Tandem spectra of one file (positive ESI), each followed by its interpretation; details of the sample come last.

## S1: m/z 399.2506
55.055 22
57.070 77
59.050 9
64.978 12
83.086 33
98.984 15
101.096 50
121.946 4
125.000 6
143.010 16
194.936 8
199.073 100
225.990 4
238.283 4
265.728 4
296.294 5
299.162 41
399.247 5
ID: Composition C18H40O7P+; not identified further. Class: Organic phosphoric acids and derivatives. RT 5.4 min.
Assigned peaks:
55.055: C4H7+
57.070: C4H9+
59.050: C3H7O+
83.086: C6H11+
98.984: H4O4P+
101.096: C6H13O+
125.000: C2H6O4P+
143.010: C2H8O5P+
199.073: C6H16O5P+
299.162: C12H28O6P+
399.247: C18H40O7P+ (precursor)

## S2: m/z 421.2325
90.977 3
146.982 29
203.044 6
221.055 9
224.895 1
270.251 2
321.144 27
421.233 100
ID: Ion C18H39NaO7P+, likely [M+Na]+ of C18H39O7P; structure open. Class: Organic phosphoric acids and derivatives. RT 5.4 min.
Assigned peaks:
146.982: C2H5NaO4P+
203.044: C6H13NaO4P+
221.055: C6H15NaO5P+
321.144: C12H27NaO6P+
421.233: C18H39NaO7P+ (precursor)
Structure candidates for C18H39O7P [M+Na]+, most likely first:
Tri(butoxyethyl)phosphate, CCCCOCCOP(=O)(OCCOCCCC)OCCOCCCC: 0.17
other: 0.83

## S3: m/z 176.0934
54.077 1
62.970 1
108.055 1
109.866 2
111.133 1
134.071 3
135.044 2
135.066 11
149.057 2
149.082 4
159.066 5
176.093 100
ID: Composition C8H10N5+; not identified further. RT 6.7 min.
Assigned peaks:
108.055: C5H6N3+ (loss of C3H4N2)
134.071: C7H8N3+ (loss of CH2N2)
135.066: C6H7N4+ (loss of C2H3N)
149.082: C7H9N4+ (loss of HCN)
159.066: C8H7N4+ (loss of NH3)
176.093: C8H10N5+ (precursor)

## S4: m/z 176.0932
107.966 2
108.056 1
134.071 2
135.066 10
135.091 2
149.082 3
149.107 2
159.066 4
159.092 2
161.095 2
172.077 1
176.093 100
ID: Composition C8H10N5+; not identified further. RT 7.1 min.
Assigned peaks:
108.056: C5H6N3+ (loss of C3H4N2)
134.071: C7H8N3+ (loss of CH2N2)
135.066: C6H7N4+ (loss of C2H3N)
149.082: C7H9N4+ (loss of HCN)
159.066: C8H7N4+ (loss of NH3)
176.093: C8H10N5+ (precursor)

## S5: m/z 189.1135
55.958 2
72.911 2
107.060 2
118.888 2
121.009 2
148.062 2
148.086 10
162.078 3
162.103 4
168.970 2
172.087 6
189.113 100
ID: Composition C10H13N4+; not identified further. RT 7.1 min.
Assigned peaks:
107.060: C6H7N2+ (loss of C4H6N2)
148.086: C8H10N3+ (loss of C2H3N)
162.103: C9H12N3+ (loss of HCN)
172.087: C10H10N3+ (loss of NH3)
189.113: C10H13N4+ (precursor)

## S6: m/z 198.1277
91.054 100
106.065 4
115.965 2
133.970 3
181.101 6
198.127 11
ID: Composition C14H16N+; not identified further. Class: Benzene and substituted derivatives. RT 7.2 min.
Assigned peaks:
91.054: C7H7+
106.065: C7H8N+ (loss of C7H8)
181.101: C14H13+ (loss of NH3)
198.127: C14H16N+ (precursor)

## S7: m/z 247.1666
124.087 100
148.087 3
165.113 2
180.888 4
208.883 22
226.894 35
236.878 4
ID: Composition C12H19N6+; not identified further. This ion alone may not settle the call. RT 10.2 min.
Assigned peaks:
124.087: C6H10N3+

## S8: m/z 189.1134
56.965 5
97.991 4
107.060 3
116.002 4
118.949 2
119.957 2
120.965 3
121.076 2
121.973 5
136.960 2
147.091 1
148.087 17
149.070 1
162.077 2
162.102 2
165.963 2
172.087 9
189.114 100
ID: Composition C10H13N4+; not identified further. Possibly formed in the source. RT 10.2 min.
Assigned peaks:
107.060: C6H7N2+ (loss of C4H6N2)
121.076: C7H9N2+ (loss of C3H4N2)
147.091: C9H11N2+ (loss of CH2N2)
148.087: C8H10N3+ (loss of C2H3N)
162.102: C9H12N3+ (loss of HCN)
172.087: C10H10N3+ (loss of NH3)
189.114: C10H13N4+ (precursor)

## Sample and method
Mass spectrometer: Q Exactive
Run type: standard
Dataset: Bacteriophage
Repository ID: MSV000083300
